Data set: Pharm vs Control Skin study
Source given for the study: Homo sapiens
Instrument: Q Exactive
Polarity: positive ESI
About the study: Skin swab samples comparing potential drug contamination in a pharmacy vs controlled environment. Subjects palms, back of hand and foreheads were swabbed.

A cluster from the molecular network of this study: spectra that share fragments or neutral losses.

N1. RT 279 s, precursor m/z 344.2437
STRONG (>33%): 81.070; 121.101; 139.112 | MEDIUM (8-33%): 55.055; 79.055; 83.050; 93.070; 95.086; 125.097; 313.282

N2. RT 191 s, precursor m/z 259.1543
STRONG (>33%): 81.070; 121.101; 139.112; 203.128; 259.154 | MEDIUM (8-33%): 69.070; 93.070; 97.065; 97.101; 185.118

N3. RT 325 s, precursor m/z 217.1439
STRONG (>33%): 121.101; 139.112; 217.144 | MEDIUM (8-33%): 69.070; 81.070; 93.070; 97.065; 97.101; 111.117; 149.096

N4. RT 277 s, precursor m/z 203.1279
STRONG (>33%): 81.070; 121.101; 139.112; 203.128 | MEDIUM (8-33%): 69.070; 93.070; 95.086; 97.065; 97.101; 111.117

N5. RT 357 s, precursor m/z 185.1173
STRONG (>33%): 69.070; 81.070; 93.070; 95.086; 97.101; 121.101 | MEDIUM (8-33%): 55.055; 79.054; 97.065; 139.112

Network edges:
N3 = N4 +CH2 (14.016)
N1 = N4 +C8H15NO (141.116)
N2 = N3 +C2H2O (42.010)
N3 = N5 +CH4O (32.027)

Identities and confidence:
N4: [M+H]+, C10H18O4, O=C(O)CCCCCCCCC(=O)O, Sebacic acid [level 2] No standard was run, so an isomer is possible. (Lipids and lipid-like molecules / Fatty Acyls)
N3: Putatively 10-Methoxy-10-oxodecanoic acid (C11H20O4, [M+H]+): COC(=O)CCCCCCCCC(=O)O. Belongs to Organic acids and derivatives > Hydroxy acids and derivatives.
N1: Ion C18H34NO5+, likely [M+NH4]+ of C18H30O5; structure open. (p = 0.92)
N2: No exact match. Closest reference: 10-Methoxy-10-oxodecanoic acid, COC(=O)CCCCCCCCC(=O)O ([M+H]+ 217.1434), shifted by +42.0106 (+C2H2O). Ion C13H23O5+, neutral C13H22O5. Treat the relationship as a lead only.
N5: Ion formula C10H17O3+; adduct and structure open. (p = 1.00)
